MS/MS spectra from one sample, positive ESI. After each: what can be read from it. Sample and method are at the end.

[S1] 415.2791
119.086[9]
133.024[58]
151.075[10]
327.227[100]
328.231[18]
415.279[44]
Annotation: No confident match or formula. tR 7.1 min.

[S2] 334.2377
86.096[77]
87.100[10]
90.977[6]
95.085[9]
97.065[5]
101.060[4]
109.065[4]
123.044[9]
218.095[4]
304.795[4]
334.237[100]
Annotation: C20H32NO3+; most likely C20H31NO3 as [M+H]+. No structure assigned. Class: Piperidines. Confidence 0.92. tR 4.8 min.
Structure candidates for C20H31NO3 [M+H]+, most likely first: O=C(CCCCCCCCc1ccc(O)c(O)c1)N1CCCCC1 (in silico) 0.22 | none of these 0.78
Peaks: 86.096 C5H12N+ | 95.085 C7H11+ | 97.065 C6H9O+ | 101.060 C5H9O2+ | 109.065 C7H9O+ | 123.044 C7H7O2+ | 334.237 C20H32NO3+ precursor

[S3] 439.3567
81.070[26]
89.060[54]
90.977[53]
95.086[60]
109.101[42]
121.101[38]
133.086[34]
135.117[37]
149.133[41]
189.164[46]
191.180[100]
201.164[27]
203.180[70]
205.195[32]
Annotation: Composition C30H47O2+; not identified further. Class: Prenol lipids. Confidence 1.00. tR 6.5 min.
Peaks: 81.070 C6H9+ | 95.086 C7H11+ | 109.101 C8H13+ | 121.101 C9H13+ | 135.117 C10H15+ | 149.133 C11H17+ | 189.164 C14H21+ | 191.180 C14H23+ | 201.164 C15H21+ | 203.180 C15H23+ | 205.195 C15H25+

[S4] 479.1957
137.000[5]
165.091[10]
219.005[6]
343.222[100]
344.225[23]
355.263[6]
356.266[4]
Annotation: No annotation. tR 6.1 min.

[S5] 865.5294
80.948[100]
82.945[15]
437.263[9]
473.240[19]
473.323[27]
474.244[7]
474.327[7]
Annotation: Unassigned. tR 5.0 min.

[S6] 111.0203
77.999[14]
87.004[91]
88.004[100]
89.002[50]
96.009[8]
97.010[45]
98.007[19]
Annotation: No annotation. tR 6.1 min.

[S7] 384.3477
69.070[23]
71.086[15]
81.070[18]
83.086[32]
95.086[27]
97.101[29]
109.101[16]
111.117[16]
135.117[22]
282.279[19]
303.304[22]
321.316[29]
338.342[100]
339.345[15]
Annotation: C23H46NO3+; most likely C23H45NO3 as [M+H]+. No structure assigned. Confidence 0.92. tR 7.0 min.
Structure candidates for C23H45NO3 [M+H]+, most likely first: 23-amino-23-oxotricosanoic acid, NC(=O)CCCCCCCCCCCCCCCCCCCCCC(=O)O 0.14 | none of these 0.86
Peaks: 69.070 C5H9+ | 71.086 C5H11+ | 81.070 C6H9+ | 83.086 C6H11+ | 95.086 C7H11+ | 97.101 C7H13+ | 109.101 C8H13+ | 111.117 C8H15+ | 135.117 C10H15+ | 282.279 C18H36NO+ | 303.304 C22H39+ (loss of CH7NO3) | 321.316 C22H41O+ (loss of CH5NO2) | 338.342 C22H44NO+ (loss of CH2O2)

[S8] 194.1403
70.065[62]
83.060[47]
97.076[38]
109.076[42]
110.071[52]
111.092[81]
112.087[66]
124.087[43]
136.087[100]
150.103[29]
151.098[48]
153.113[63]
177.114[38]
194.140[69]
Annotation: Composition C9H16N5+; not identified further. Confidence 0.99. tR 7.4 min.
Peaks: 70.065 C4H8N+ | 83.060 C4H7N2+ | 97.076 C5H9N2+ (loss of C4H7N3) | 109.076 C6H9N2+ (loss of C3H7N3) | 110.071 C5H8N3+ (loss of C4H8N2) | 111.092 C6H11N2+ (loss of C3H5N3) | 112.087 C5H10N3+ (loss of C4H6N2) | 124.087 C6H10N3+ (loss of C3H6N2) | 136.087 C7H10N3+ (loss of C2H6N2) | 150.103 C8H12N3+ (loss of CH4N2) | 151.098 C7H11N4+ (loss of C2H5N) | 153.113 C7H13N4+ (loss of C2H3N) | 194.140 C9H16N5+ precursor

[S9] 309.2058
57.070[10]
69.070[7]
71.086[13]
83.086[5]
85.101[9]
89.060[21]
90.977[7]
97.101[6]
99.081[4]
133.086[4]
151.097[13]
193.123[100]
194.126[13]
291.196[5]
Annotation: Composition C18H29O4+; not identified further. Confidence 0.99. tR 5.3 min.
Peaks: 57.070 C4H9+ | 69.070 C5H9+ | 71.086 C5H11+ | 83.086 C6H11+ | 85.101 C6H13+ | 97.101 C7H13+ | 99.081 C6H11O+ | 151.097 C6H15O4+ | 193.123 C12H17O2+ | 291.196 C18H27O3+ (loss of H2O)

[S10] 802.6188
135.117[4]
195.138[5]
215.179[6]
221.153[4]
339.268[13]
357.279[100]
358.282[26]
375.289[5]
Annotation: Composition C48H84NO8+; not identified further. This ion alone may not settle the call. Confidence 0.98. tR 5.0 min.
Peaks: 135.117 C10H15+ | 195.138 C12H19O2+ | 215.179 C16H23+ | 221.153 C14H21O2+ | 339.268 C24H35O+ | 357.279 C24H37O2+ | 375.289 C24H39O3+

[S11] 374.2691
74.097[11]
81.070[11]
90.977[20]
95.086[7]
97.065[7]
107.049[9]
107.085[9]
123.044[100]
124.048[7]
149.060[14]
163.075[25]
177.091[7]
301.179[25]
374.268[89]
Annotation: C23H36NO3+; most likely C23H35NO3 as [M+H]+. No structure assigned. Class: Phenols. Confidence 0.94. tR 5.3 min.
Structure candidates for C23H35NO3 [M+H]+, most likely first: CC(C)CNC(=O)C=CC=CCCCCCCCCc1ccc(O)c(O)c1 (in silico) 0.20 | none of these 0.80
Peaks: 74.097 C4H12N+ | 81.070 C6H9+ | 95.086 C7H11+ | 97.065 C6H9O+ | 107.049 C7H7O+ | 107.085 C8H11+ | 123.044 C7H7O2+ | 149.060 C9H9O2+ | 163.075 C10H11O2+ | 177.091 C11H13O2+ | 301.179 C19H25O3+ (loss of C4H11N) | 374.268 C23H36NO3+ precursor

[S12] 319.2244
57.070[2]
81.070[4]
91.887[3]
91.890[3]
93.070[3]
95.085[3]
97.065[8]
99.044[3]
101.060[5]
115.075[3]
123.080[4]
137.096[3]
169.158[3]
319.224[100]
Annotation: Composition C18H32NaO3+; not identified further. This ion alone may not settle the call. Confidence 0.94. tR 5.8 min.
Peaks: 57.070 C4H9+ | 81.070 C6H9+ | 93.070 C7H9+ | 95.085 C7H11+ | 97.065 C6H9O+ | 99.044 C5H7O2+ | 101.060 C5H9O2+ | 115.075 C6H11O2+ | 123.080 C8H11O+ | 137.096 C9H13O+ | 169.158 C11H21O+ | 319.224 C18H32NaO3+ precursor

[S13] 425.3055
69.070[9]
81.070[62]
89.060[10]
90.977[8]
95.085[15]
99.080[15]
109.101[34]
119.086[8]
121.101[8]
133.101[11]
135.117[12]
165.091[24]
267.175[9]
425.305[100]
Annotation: Composition C28H41O3+; not identified further. Class: Steroids and steroid derivatives. Confidence 0.99. tR 6.6 min.
Peaks: 69.070 C5H9+ | 81.070 C6H9+ | 95.085 C7H11+ | 99.080 C6H11O+ | 109.101 C8H13+ | 119.086 C9H11+ | 121.101 C9H13+ | 133.101 C10H13+ | 135.117 C10H15+ | 165.091 C10H13O2+ | 267.175 C19H23O+ | 425.305 C28H41O3+ precursor

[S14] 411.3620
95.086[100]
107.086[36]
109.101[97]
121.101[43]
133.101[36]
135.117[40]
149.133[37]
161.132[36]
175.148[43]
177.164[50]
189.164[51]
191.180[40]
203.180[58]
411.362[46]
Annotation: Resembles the [M+H-H2O]+ spectrum of Beta-Boswellic acid (CC1CCC2(C)CCC3(C)C(=CCC4C5(C)CCC(O)C(C)(C(=O)O)C5CCC43C)C2C1C, m/z 439.3571); the precursor differs by -CO. Ion formula C29H47O+. Treat the relationship as a lead only. tR 6.7 min.
Peaks: 95.086 C7H11+ | 107.086 C8H11+ | 109.101 C8H13+ | 121.101 C9H13+ | 133.101 C10H13+ | 135.117 C10H15+ | 149.133 C11H17+ | 161.132 C12H17+ | 175.148 C13H19+ | 177.164 C13H21+ | 189.164 C14H21+ | 191.180 C14H23+ | 203.180 C15H23+ | 411.362 C29H47O+ precursor

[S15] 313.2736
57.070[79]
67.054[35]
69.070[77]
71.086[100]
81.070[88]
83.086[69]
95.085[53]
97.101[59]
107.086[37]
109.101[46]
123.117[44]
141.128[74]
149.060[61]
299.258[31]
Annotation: Composition C19H37O3+; not identified further. Class: Fatty Acyls. Confidence 1.00. tR 6.9 min.
Peaks: 57.070 C4H9+ | 67.054 C5H7+ | 69.070 C5H9+ | 71.086 C5H11+ | 81.070 C6H9+ | 83.086 C6H11+ | 95.085 C7H11+ | 97.101 C7H13+ | 107.086 C8H11+ | 109.101 C8H13+ | 123.117 C9H15+ | 141.128 C9H17O+ | 299.258 C18H35O3+ (loss of CH2)

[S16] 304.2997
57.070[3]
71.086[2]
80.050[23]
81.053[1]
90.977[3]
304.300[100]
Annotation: [M]+ of C21H38N: Cetylpyridinium, CCCCCCCCCCCCCCCC[n+]1ccccc1, or an isomer much like it. Class: Pyridines and derivatives. Confidence 0.93. tR 5.5 min.
Structure candidates for C21H38N [M]+, most likely first: Cetylpyridinium, CCCCCCCCCCCCCCCC[n+]1ccccc1 0.93 | none of these 0.07
Peaks: 57.070 C4H9+ | 71.086 C5H11+ | 80.050 C5H6N+ | 304.300 C21H38N+ precursor

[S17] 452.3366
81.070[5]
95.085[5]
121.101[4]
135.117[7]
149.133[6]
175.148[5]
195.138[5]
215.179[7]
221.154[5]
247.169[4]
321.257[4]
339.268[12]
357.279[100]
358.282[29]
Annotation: Composition C26H46NO5+; not identified further. Class: Steroids and steroid derivatives. Confidence 0.98. tR 5.7 min.
Peaks: 81.070 C6H9+ | 95.085 C7H11+ | 121.101 C9H13+ | 135.117 C10H15+ | 149.133 C11H17+ | 175.148 C13H19+ | 195.138 C12H19O2+ | 215.179 C16H23+ | 221.154 C14H21O2+ | 247.169 C16H23O2+ | 321.257 C24H33+ | 339.268 C24H35O+ | 357.279 C24H37O2+ (loss of C2H9NO3)

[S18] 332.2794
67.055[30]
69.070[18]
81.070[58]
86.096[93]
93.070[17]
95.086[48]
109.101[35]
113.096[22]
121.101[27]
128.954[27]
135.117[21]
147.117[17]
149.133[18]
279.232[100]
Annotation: Composition C18H38NO4+; not identified further. Confidence 1.00. tR 4.8 min.
Peaks: 67.055 C5H7+ | 69.070 C5H9+ | 81.070 C6H9+ | 93.070 C7H9+ | 95.086 C7H11+ | 109.101 C8H13+ | 113.096 C7H13O+ | 121.101 C9H13+ | 135.117 C10H15+ | 147.117 C11H15+ | 149.133 C11H17+ | 279.232 C18H31O2+ (loss of 2 H2O + NH3)

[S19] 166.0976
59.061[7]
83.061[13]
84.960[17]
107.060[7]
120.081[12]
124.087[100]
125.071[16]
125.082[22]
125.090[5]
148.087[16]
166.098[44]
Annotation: C8H12N3O+; most likely C8H11N3O as [M+H]+. No structure assigned. Confidence 0.88. tR 6.7 min.
Structure candidates for C8H11N3O [M+H]+, most likely first: N-(2,5-dimethylpyrimidin-4-yl)acetamide, CC(=O)Nc1nc(C)ncc1C (in silico) 0.09 | CC(=O)Nc1cnc(C)nc1C (in silico) 0.04 | CC(=O)Nc1nc(C)cnc1C (in silico) 0.04 | none of these 0.83
Peaks: 59.061 C2H7N2+ | 83.061 C4H7N2+ (loss of C4H5NO) | 107.060 C6H7N2+ (loss of C2H5NO) | 124.087 C6H10N3+ (loss of C2H2O) | 125.071 C6H9N2O+ (loss of C2H3N) | 148.087 C8H10N3+ (loss of H2O) | 166.098 C8H12N3O+ precursor

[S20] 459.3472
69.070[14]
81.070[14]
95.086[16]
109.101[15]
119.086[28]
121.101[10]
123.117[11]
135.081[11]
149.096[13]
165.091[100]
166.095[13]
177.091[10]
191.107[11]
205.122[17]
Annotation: Composition C29H47O4+; not identified further. Class: Prenol lipids. Confidence 1.00. tR 6.7 min.
Peaks: 69.070 C5H9+ | 81.070 C6H9+ | 95.086 C7H11+ | 109.101 C8H13+ | 119.086 C9H11+ | 121.101 C9H13+ | 123.117 C9H15+ | 135.081 C9H11O+ | 149.096 C10H13O+ | 165.091 C10H13O2+ | 177.091 C11H13O2+ | 191.107 C12H15O2+ | 205.122 C13H17O2+

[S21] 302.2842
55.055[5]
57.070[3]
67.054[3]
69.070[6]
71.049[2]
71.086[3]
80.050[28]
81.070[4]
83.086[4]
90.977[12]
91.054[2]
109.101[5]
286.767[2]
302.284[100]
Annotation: Composition C21H36N+; not identified further. Confidence 1.00. tR 5.3 min.
Peaks: 55.055 C4H7+ | 57.070 C4H9+ | 67.054 C5H7+ | 69.070 C5H9+ | 71.086 C5H11+ | 80.050 C5H6N+ | 81.070 C6H9+ | 83.086 C6H11+ | 91.054 C7H7+ | 109.101 C8H13+ | 302.284 C21H36N+ precursor

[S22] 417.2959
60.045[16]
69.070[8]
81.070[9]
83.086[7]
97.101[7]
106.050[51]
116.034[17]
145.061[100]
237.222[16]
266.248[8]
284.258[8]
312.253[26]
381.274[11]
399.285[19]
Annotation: C21H41N2O6+; most likely C21H40N2O6 as [M+H]+. No structure assigned. Class: Carboxylic acids and derivatives. Confidence 0.99. tR 5.2 min.
Structure candidates for C21H40N2O6 [M+H]+, most likely first: CCCCCCCCCCCCCC(O)CC(=O)NCC(=O)NC(CO)C(=O)O (in silico) 0.15 | CC(C)CCCCCCCCCCC(O)CC(=O)NCC(=O)NC(CO)C(=O)O (in silico) 0.06 | none of these 0.79
Peaks: 60.045 C2H6NO+ | 69.070 C5H9+ | 81.070 C6H9+ | 83.086 C6H11+ | 97.101 C7H13+ | 106.050 C3H8NO3+ | 116.034 C4H6NO3+ | 145.061 C5H9N2O3+ | 237.222 C16H29O+ | 266.248 C17H32NO+ | 284.258 C17H34NO2+ | 312.253 C18H34NO3+ | 381.274 C21H37N2O4+ (loss of 2 H2O) | 399.285 C21H39N2O5+ (loss of H2O)

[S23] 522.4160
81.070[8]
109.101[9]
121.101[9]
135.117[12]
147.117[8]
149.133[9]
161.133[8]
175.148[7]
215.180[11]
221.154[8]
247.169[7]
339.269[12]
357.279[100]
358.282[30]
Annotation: C31H56NO5+ fits the precursor and fragments; [M+H]+ of C31H55NO5. Structure not assigned. tR 6.9 min.
Peaks: 81.070 C6H9+ | 109.101 C8H13+ | 121.101 C9H13+ | 135.117 C10H15+ | 147.117 C11H15+ | 149.133 C11H17+ | 161.133 C12H17+ | 175.148 C13H19+ | 215.180 C16H23+ | 221.154 C14H21O2+ | 247.169 C16H23O2+

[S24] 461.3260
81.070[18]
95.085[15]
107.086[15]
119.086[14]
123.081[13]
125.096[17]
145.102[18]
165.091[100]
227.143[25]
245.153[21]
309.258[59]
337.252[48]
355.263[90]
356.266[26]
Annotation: C28H45O5+; most likely C28H44O5 as [M+H]+. No structure assigned. Class: Steroids and steroid derivatives. Confidence 0.80. tR 6.0 min.
Structure candidates, most likely first: CC(CCC(=O)OCCOCCO)C1CCC2C3CCC4CC(O)CCC4(C)C3CC(=O)C12C as [M+H-H2O]+ (in silico) 0.12 | CCOC(=O)C1CCC2(C)C(CCC3C2CC(=O)C2(C)C(C(C)CCC(=O)OC)CCC32)C1 as [M+H]+ 0.10 | CC(CCC(=O)OCC=CCO)C1CCC2C3CCC4CC(O)CCC4(C)C3CC(=O)C12C as [M+H]+ 0.09 | CCOC(=O)CCC(C)C1CCC2C3CCC4CC(OC(C)=O)CCC4(C)C3CC(=O)C12C as [M+H]+ 0.03 | none of these 0.66
Peaks: 81.070 C6H9+ | 95.085 C7H11+ | 107.086 C8H11+ | 119.086 C9H11+ | 123.081 C8H11O+ | 125.096 C8H13O+ | 145.102 C11H13+ | 165.091 C10H13O2+ | 227.143 C16H19O+ | 245.153 C16H21O2+ | 309.258 C23H33+ | 355.263 C24H35O2+

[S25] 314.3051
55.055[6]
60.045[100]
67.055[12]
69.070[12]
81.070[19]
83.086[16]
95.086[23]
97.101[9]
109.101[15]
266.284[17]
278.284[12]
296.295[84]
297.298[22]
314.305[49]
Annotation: C19H40NO2+; most likely C19H39NO2 as [M+H]+. No structure assigned. Class: Organooxygen compounds. Confidence 0.85. tR 4.9 min.
Peaks: 55.055 C4H7+ | 60.045 C2H6NO+ | 67.055 C5H7+ | 69.070 C5H9+ | 81.070 C6H9+ | 83.086 C6H11+ | 95.086 C7H11+ | 97.101 C7H13+ | 109.101 C8H13+ | 266.284 C18H36N+ (loss of CH4O2) | 278.284 C19H36N+ (loss of 2 H2O) | 296.295 C19H38NO+ (loss of H2O) | 314.305 C19H40NO2+ precursor

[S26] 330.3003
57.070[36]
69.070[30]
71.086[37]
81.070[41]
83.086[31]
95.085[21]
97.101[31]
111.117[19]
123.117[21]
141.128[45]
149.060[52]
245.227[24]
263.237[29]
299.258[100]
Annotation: Composition C19H40NO3+; not identified further. Confidence 1.00. tR 6.9 min.
Peaks: 57.070 C4H9+ | 69.070 C5H9+ | 71.086 C5H11+ | 81.070 C6H9+ | 83.086 C6H11+ | 95.085 C7H11+ | 97.101 C7H13+ | 111.117 C8H15+ | 123.117 C9H15+ | 141.128 C9H17O+ | 245.227 C18H29+ (loss of CH11NO3) | 263.237 C18H31O+ (loss of CH9NO2) | 299.258 C18H35O3+ (loss of CH5N)

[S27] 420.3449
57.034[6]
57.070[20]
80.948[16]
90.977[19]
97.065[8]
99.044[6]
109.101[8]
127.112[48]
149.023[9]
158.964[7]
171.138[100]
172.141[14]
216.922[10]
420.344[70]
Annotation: Composition C24H47NNaO3+; not identified further. This ion alone may not settle the call. Confidence 0.96. tR 6.7 min.
Peaks: 57.034 C3H5O+ | 57.070 C4H9+ | 97.065 C6H9O+ | 99.044 C5H7O2+ | 109.101 C8H13+ | 127.112 C8H15O+ | 171.138 C10H19O2+ | 420.344 C24H47NNaO3+ precursor

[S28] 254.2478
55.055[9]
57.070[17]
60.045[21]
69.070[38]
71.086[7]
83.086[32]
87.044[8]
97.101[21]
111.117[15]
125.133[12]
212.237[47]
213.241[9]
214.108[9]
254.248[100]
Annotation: Composition C16H32NO+; not identified further. Confidence 1.00. tR 8.2 min.
Peaks: 55.055 C4H7+ | 57.070 C4H9+ | 60.045 C2H6NO+ | 69.070 C5H9+ | 71.086 C5H11+ | 83.086 C6H11+ | 97.101 C7H13+ | 111.117 C8H15+ | 125.133 C9H17+ | 212.237 C14H30N+ (loss of C2H2O) | 254.248 C16H32NO+ precursor

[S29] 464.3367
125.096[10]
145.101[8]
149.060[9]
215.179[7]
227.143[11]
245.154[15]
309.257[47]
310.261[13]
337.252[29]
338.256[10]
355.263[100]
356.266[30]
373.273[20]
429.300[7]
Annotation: C27H46NO5+; most likely C27H42O5 as [M+NH4]+. No structure assigned. Class: Steroids and steroid derivatives. Confidence 0.92. tR 5.8 min.
Structure candidates for C27H42O5 [M+NH4]+, most likely first: CCC(=O)OC1CCC2(C)C(CCC3C2CC(=O)C2(C)C(C(C)CCC(=O)O)CCC32)C1 (in silico) 0.13 | COC(=O)CCC(C)C1CCC2C3CCC4CC(OC(C)=O)CCC4(C)C3CC(=O)C12C 0.11 | none of these 0.76
Peaks: 125.096 C8H13O+ | 145.101 C11H13+ | 149.060 C9H9O2+ | 215.179 C16H23+ | 227.143 C16H19O+ | 245.154 C16H21O2+ | 337.252 C24H33O+ | 355.263 C24H35O2+ | 373.273 C24H37O3+ (loss of C3H9NO2) | 429.300 C27H41O4+ (loss of H2O + NH3)

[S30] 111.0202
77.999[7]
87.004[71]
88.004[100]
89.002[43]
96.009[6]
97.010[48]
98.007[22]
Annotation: Unknown. tR 6.3 min.

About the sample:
Organism or sample type: Homo sapiens
Mass spectrometer: Q Exactive
Preparation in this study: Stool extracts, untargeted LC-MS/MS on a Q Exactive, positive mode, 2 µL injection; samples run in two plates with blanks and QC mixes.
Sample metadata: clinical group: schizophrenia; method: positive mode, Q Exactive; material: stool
Study: Schizophrenia and aging study
